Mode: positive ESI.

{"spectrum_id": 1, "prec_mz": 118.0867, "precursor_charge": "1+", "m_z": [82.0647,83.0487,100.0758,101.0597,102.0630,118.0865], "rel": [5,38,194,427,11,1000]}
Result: Ion formula C5H12NO2+; adduct and structure open. (p = 1.00). tR 17 s.
Assigned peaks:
83.0487 = C5H7O+ (loss of H2O + NH3)
100.0758 = C5H10NO+ (loss of H2O)
101.0597 = C5H9O2+ (loss of NH3)
118.0865 = C5H12NO2+ (precursor)

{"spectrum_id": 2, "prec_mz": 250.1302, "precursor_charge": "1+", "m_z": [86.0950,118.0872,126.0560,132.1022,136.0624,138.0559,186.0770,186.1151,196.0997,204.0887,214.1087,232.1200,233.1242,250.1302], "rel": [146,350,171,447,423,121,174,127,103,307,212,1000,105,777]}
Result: Ion C10H20NO6+, likely [M+H]+ of C10H19NO6; structure open. (p = 0.94). tR 19 s.
Possible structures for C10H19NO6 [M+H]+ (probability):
O=C(O)CCCCNCC(=O)C(O)C(O)CO (in silico): 0.13
O=C(O)CCCCNCC1(O)OCC(O)C1O: 0.05
other: 0.82
Assigned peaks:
118.0872 = C5H12NO2+
126.0560 = C6H8NO2+
132.1022 = C6H14NO2+
136.0624 = C4H10NO4+
138.0559 = C7H8NO2+
186.0770 = C8H12NO4+ (loss of C2H8O2)
186.1151 = C9H16NO3+ (loss of CH2O2 + H2O)
196.0997 = C10H14NO3+ (loss of 3 H2O)
204.0887 = C8H14NO5+ (loss of C2H6O)
214.1087 = C10H16NO4+ (loss of 2 H2O)
232.1200 = C10H18NO5+ (loss of H2O)
250.1302 = C10H20NO6+ (precursor)

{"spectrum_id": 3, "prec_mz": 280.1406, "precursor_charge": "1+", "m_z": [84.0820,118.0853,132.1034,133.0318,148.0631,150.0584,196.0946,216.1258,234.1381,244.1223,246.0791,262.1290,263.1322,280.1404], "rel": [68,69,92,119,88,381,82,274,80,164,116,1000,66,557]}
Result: Ion C11H22NO7+, likely [M+H]+ of C11H21NO7; structure open. (p = 0.95). tR 25 s.
Possible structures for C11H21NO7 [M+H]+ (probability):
N-(1-Deoxy-1-fructosyl)valine, CC(C)C(NCC1(O)OC(CO)C(O)C1O)C(=O)O: 0.22
CC(C)C(NCC(=O)C(O)C(O)C(O)CO)C(=O)O: 0.12
N-(1-deoxy-fructopyranos-1-yl)-valine betaine, CC(C)C(NCC1(O)OCC(O)C(O)C1O)C(=O)O: 0.09
CC(C)C(NC(C=O)C(O)C(O)C(O)CO)C(=O)O: 0.07
other: 0.50
Assigned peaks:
84.0820 = C5H10N+
118.0853 = C5H12NO2+
132.1034 = C6H14NO2+
216.1258 = C10H18NO4+ (loss of CH2O2 + H2O)
262.1290 = C11H20NO6+ (loss of H2O)
280.1404 = C11H22NO7+ (precursor)

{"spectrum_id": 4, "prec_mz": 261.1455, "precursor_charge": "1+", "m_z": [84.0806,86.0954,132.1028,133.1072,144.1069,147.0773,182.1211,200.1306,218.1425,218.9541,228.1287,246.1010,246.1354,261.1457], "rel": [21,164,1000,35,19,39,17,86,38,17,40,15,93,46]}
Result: Ion C11H21N2O5+, likely [M+H]+ of C11H20N2O5; structure open. Likely class: Carboxylic acids and derivatives. (p = 0.94). tR 33 s.
Possible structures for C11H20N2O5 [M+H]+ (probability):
gamma-Glutamylleucine, CC(C)CC(NC(=O)CCC(N)C(=O)O)C(=O)O: 0.22
gamma-Glu-Ile, CCC(C)C(NC(=O)CCC(N)C(=O)O)C(=O)O: 0.09
2-[[(4S)-4-amino-4-carboxybutanoyl]amino]hexanoic acid, CCCCC(NC(=O)CCC(N)C(=O)O)C(=O)O: 0.05
Glu-Leu, CC(C)CC(NC(=O)C(N)CCC(=O)O)C(=O)O: 0.04
other: 0.60
Assigned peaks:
86.0954 = C5H12N+
132.1028 = C6H14NO2+
200.1306 = C10H18NO3+ (loss of CH3NO2)
261.1457 = C11H21N2O5+ (precursor)

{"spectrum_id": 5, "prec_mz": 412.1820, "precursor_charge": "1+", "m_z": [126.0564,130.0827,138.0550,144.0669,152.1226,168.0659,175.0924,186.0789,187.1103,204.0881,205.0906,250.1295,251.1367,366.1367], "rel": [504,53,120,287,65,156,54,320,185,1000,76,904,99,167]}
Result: Ion C16H30NO11+, likely [M+H]+ of C16H29NO11; structure open. Likely class: Organooxygen compounds. (p = 0.96). tR 95 s.
Possible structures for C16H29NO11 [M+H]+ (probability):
CCOC1OC(CO)C(O)C(OC2OC(CO)C(O)C(O)C2O)C1NC(C)=O (in silico): 0.16
CCOC1OC(CO)C(O)C(OC2OC(CO)C(O)C(O)C2NC(C)=O)C1O: 0.03
other: 0.81
Assigned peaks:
126.0564 = C6H8NO2+
138.0550 = C7H8NO2+
144.0669 = C6H10NO3+
168.0659 = C8H10NO3+
204.0881 = C8H14NO5+
250.1295 = C10H20NO6+

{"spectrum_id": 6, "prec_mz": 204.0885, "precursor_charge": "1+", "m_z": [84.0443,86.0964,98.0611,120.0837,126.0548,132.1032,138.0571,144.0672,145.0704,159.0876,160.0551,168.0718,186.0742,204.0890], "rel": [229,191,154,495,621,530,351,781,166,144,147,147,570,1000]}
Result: Ion formula C8H14NO5+; adduct and structure open. May be an in-source fragment. (p = 0.98). tR 97 s.
Assigned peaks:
84.0443 = C4H6NO+
86.0964 = C5H12N+
98.0611 = C5H8NO+
126.0548 = C6H8NO2+ (loss of C2H6O3)
132.1032 = C6H14NO2+ (loss of C2O3)
138.0571 = C7H8NO2+ (loss of CH6O3)
144.0672 = C6H10NO3+ (loss of C2H4O2)
204.0890 = C8H14NO5+ (precursor)

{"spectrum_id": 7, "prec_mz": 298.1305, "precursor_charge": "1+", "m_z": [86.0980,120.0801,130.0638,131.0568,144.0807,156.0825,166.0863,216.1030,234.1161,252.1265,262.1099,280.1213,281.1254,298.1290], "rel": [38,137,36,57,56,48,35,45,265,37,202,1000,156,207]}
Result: Ion C14H20NO6+, likely [M+H]+ of C14H19NO6; structure open. (p = 0.93). tR 98 s.
Possible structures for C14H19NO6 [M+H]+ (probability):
O=C(O)C(Cc1ccccc1)NCC1(O)OCC(O)C1O: 0.24
O=C(O)C(Cc1ccccc1)NCC(=O)C(O)C(O)CO: 0.19
other: 0.57
Assigned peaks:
120.0801 = C8H10N+
144.0807 = C10H10N+
156.0825 = C11H10N+
216.1030 = C13H14NO2+ (loss of CH6O4)
262.1099 = C14H16NO4+ (loss of 2 H2O)
280.1213 = C14H18NO5+ (loss of H2O)
298.1290 = C14H20NO6+ (precursor)

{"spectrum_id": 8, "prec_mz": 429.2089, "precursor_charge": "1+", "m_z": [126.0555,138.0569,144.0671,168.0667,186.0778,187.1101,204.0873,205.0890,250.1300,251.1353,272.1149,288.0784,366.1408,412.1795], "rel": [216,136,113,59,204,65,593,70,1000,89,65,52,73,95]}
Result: Ion C16H33N2O11+, likely [M+NH4]+ of C16H29NO11; structure open. (p = 0.95). tR 101 s.
Possible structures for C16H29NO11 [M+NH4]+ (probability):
CCOC1OC(CO)C(O)C(OC2OC(CO)C(O)C(O)C2O)C1NC(C)=O (in silico): 0.19
other: 0.81
Assigned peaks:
126.0555 = C6H8NO2+
138.0569 = C7H8NO2+
144.0671 = C6H10NO3+
168.0667 = C8H10NO3+
186.0778 = C8H12NO4+
187.1101 = C8H15N2O3+
204.0873 = C8H14NO5+
250.1300 = C10H20NO6+
366.1408 = C14H24NO10+ (loss of C2H9NO)
412.1795 = C16H30NO11+ (loss of NH3)

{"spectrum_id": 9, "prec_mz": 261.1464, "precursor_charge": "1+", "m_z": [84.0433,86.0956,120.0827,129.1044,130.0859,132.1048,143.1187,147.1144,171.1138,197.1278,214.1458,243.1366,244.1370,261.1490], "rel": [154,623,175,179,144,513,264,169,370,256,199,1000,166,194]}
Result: Ion C11H21N2O5+, likely [M+H]+ of C11H20N2O5; structure open. Likely class: Carboxylic acids and derivatives. (p = 0.97). tR 102 s.
Possible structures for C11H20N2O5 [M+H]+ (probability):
Glu-Leu, CC(C)CC(NC(=O)C(N)CCC(=O)O)C(=O)O: 0.08
glutamylisoleucine, CCC(C)C(NC(=O)C(N)CCC(=O)O)C(=O)O: 0.06
other: 0.86
Assigned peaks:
84.0433 = C4H6NO+
86.0956 = C5H12N+
120.0827 = C8H10N+
129.1044 = C6H13N2O+
130.0859 = C6H12NO2+
143.1187 = C7H15N2O+
147.1144 = C6H15N2O2+
171.1138 = C8H15N2O2+ (loss of C3H6O3)
197.1278 = C10H17N2O2+ (loss of CH2O2 + H2O)
243.1366 = C11H19N2O4+ (loss of H2O)

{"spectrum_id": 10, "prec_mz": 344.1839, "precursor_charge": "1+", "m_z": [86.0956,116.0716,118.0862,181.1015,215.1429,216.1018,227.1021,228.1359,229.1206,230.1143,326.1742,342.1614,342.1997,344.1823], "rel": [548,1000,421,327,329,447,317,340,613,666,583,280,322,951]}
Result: Ion C15H26N3O6+, likely [M+H]+ of C15H25N3O6; structure open. (p = 0.92). tR 109 s.
Possible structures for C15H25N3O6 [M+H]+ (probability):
Glu-Val-Pro, CC(C)C(NC(=O)C(N)CCC(=O)O)C(=O)N1CCCC1C(=O)O: 0.19
other: 0.81
Assigned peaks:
86.0956 = C5H12N+
116.0716 = C5H10NO2+
118.0862 = C5H12NO2+
181.1015 = C14H13+
216.1018 = C13H14NO2+
227.1021 = C10H15N2O4+
228.1359 = C10H18N3O3+
229.1206 = C10H17N2O4+
230.1143 = C9H16N3O4+
326.1742 = C15H24N3O5+ (loss of H2O)
344.1823 = C15H26N3O6+ (precursor)

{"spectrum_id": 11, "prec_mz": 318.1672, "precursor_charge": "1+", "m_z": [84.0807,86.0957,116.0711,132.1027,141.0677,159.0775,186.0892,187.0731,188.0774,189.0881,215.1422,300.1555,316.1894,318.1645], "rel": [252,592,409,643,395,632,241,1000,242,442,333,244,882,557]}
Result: Ion C13H24N3O6+, likely [M+H]+ of C13H23N3O6; structure open. (p = 0.97). tR 110 s.
Assigned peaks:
84.0807 = C5H10N+
86.0957 = C5H12N+
116.0711 = C5H10NO2+
132.1027 = C6H14NO2+
141.0677 = C6H9N2O2+
159.0775 = C6H11N2O3+
186.0892 = C7H12N3O3+
187.0731 = C7H11N2O4+
189.0881 = C7H13N2O4+
215.1422 = C10H19N2O3+
300.1555 = C13H22N3O5+ (loss of H2O)
318.1645 = C13H24N3O6+ (precursor)

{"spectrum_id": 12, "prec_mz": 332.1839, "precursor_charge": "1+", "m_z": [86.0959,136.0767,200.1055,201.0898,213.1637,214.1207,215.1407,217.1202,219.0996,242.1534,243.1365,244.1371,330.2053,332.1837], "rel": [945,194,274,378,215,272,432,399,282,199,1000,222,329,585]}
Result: Ion C14H26N3O6+, likely [M+H]+ of C14H25N3O6; structure open. (p = 0.95). tR 111 s.
Assigned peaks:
86.0959 = C5H12N+
136.0767 = C8H10NO+
201.0898 = C8H13N2O4+
214.1207 = C9H16N3O3+
215.1407 = C10H19N2O3+
217.1202 = C9H17N2O4+
219.0996 = C8H15N2O5+
243.1365 = C11H19N2O4+ (loss of C3H7NO2)
332.1837 = C14H26N3O6+ (precursor)

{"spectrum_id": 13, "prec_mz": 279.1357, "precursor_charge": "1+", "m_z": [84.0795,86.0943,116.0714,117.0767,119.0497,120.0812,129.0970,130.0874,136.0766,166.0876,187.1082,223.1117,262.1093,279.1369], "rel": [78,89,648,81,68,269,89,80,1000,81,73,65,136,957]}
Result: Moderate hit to tyrosyl-proline, NC(Cc1ccc(O)cc1)C(=O)N1CCCC1C(=O)O; C14H18N2O4 as [M+H]+. The formula is firmer than the structure. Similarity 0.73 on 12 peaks. tR 112 s.
Assigned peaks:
116.0714 = C5H10NO2+
119.0497 = C8H7O+
120.0812 = C8H10N+
136.0766 = C8H10NO+
262.1093 = C14H16NO4+ (loss of NH3)
279.1369 = C14H19N2O4+ (precursor)

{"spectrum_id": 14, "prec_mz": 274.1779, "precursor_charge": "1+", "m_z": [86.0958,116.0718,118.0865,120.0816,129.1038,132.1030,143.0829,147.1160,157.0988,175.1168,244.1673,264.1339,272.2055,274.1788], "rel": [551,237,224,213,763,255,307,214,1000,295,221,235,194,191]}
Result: Ion C12H24N3O4+, likely [M+H]+ of C12H23N3O4; structure open. (p = 0.94). tR 113 s.
Assigned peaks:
86.0958 = C5H12N+
116.0718 = C5H10NO2+
118.0865 = C5H12NO2+
120.0816 = C8H10N+
129.1038 = C6H13N2O+
132.1030 = C6H14NO2+
143.0829 = C6H11N2O2+
147.1160 = C11H15+
157.0988 = C7H13N2O2+
244.1673 = C11H22N3O3+ (loss of CH2O)
274.1788 = C12H24N3O4+ (precursor)

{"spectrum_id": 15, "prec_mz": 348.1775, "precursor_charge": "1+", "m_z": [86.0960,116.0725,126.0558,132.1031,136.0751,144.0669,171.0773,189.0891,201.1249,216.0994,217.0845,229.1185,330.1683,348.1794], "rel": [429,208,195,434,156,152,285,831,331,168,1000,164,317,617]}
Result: Ion C14H26N3O7+, likely [M+H]+ of C14H25N3O7; structure open. (p = 0.98). tR 114 s.
Assigned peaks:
86.0960 = C5H12N+
116.0725 = C5H10NO2+
126.0558 = C6H8NO2+
132.1031 = C6H14NO2+
136.0751 = C8H10NO+
144.0669 = C6H10NO3+
171.0773 = C7H11N2O3+
189.0891 = C7H13N2O4+
201.1249 = C9H17N2O3+
216.0994 = C8H14N3O4+
217.0845 = C8H13N2O5+
229.1185 = C10H17N2O4+
330.1683 = C14H24N3O6+ (loss of H2O)
348.1794 = C14H26N3O7+ (precursor)

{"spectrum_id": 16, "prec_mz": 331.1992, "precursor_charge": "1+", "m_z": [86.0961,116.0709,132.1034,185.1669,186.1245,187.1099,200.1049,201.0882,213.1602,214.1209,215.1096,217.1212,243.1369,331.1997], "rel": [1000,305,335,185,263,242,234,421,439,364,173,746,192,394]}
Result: Ion C14H27N4O5+, likely [M+H]+ of C14H26N4O5; structure open. (p = 0.96). tR 114 s.
Assigned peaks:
86.0961 = C5H12N+
116.0709 = C5H10NO2+
132.1034 = C6H14NO2+
185.1669 = C10H21N2O+
186.1245 = C8H16N3O2+
187.1099 = C8H15N2O3+
200.1049 = C8H14N3O3+
201.0882 = C8H13N2O4+
213.1602 = C11H21N2O2+
214.1209 = C9H16N3O3+
217.1212 = C9H17N2O4+
243.1369 = C11H19N2O4+ (loss of C3H8N2O)
331.1997 = C14H27N4O5+ (precursor)

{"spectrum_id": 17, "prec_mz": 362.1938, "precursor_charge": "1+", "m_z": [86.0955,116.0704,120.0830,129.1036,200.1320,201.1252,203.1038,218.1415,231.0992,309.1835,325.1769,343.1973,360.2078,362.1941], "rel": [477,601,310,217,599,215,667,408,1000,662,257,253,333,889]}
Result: Ion C15H28N3O7+, likely [M+H]+ of C15H27N3O7; structure open. (p = 0.90). tR 121 s.
Assigned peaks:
86.0955 = C5H12N+
116.0704 = C5H10NO2+
129.1036 = C6H13N2O+
201.1252 = C9H17N2O3+
203.1038 = C8H15N2O4+
218.1415 = C10H20NO4+
231.0992 = C9H15N2O5+
362.1941 = C15H28N3O7+ (precursor)

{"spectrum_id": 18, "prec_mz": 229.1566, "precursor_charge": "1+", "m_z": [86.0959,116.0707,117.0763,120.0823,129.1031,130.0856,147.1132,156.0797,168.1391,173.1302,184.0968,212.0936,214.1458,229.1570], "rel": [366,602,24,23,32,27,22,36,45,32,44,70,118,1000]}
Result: Ion C11H21N2O3+, likely [M+H]+ of C11H20N2O3; structure open. Likely class: Carboxylic acids and derivatives. (p = 0.96). tR 123 s.
Possible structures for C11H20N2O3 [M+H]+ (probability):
H-Ile-Pro-OH, CCC(C)C(N)C(=O)N1CCCC1C(=O)O: 0.06
Leucylproline, CC(C)CC(N)C(=O)N1CCCC1C(=O)O: 0.04
other: 0.90
Assigned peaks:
86.0959 = C5H12N+
116.0707 = C5H10NO2+
129.1031 = C6H13N2O+
130.0856 = C6H12NO2+ (loss of C5H9NO)
168.1391 = C10H18NO+ (loss of CH3NO2)
173.1302 = C8H17N2O2+ (loss of C3H4O)
184.0968 = C9H14NO3+ (loss of C2H7N)
229.1570 = C11H21N2O3+ (precursor)

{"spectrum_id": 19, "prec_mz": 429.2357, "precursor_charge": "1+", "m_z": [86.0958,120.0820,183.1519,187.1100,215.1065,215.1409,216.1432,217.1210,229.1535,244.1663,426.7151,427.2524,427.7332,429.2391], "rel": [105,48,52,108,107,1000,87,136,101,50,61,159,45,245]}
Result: Ion C19H33N4O7+, likely [M+H]+ of C19H32N4O7; structure open. (p = 0.92). tR 126 s.
Possible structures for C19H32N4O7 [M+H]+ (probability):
CC(C)C(N)C(=O)NC(CC(=O)O)C(=O)N1CCCC1C(=O)NC(C(=O)O)C(C)C (in silico): 0.06
CC(C)C(NC(=O)C1CCCN1C(=O)C(NC(=O)C(N)CC(=O)O)C(C)C)C(=O)O (in silico): 0.06
other: 0.88
Assigned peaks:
86.0958 = C5H12N+
120.0820 = C8H10N+
183.1519 = C10H19N2O+
187.1100 = C8H15N2O3+
215.1409 = C10H19N2O3+
217.1210 = C9H17N2O4+
244.1663 = C11H22N3O3+
429.2391 = C19H33N4O7+ (precursor)

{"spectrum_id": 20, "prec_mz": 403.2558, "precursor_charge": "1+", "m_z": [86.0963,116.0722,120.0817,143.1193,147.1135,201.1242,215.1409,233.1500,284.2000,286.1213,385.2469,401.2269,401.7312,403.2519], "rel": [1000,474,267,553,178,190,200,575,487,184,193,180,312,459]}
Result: Ion C18H35N4O6+, likely [M+H]+ of C18H34N4O6; structure open. (p = 0.93). tR 148 s.
Assigned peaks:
86.0963 = C5H12N+
116.0722 = C5H10NO2+
120.0817 = C8H10N+
143.1193 = C7H15N2O+
147.1135 = C6H15N2O2+
201.1242 = C9H17N2O3+
215.1409 = C10H19N2O3+
233.1500 = C10H21N2O4+
284.2000 = C14H26N3O3+
385.2469 = C18H33N4O5+ (loss of H2O)

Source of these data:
Species: Mus musculus
Mass spectrometer: maXis
Extract: ethanol-water (9:1)
Treatment: high-fat diet
Antibiotics: none
Strain: C57Bl/6
Method: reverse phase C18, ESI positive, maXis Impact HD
Time: 6 months
Health: NASH, obese, no b or t cells
Material: feces
Title: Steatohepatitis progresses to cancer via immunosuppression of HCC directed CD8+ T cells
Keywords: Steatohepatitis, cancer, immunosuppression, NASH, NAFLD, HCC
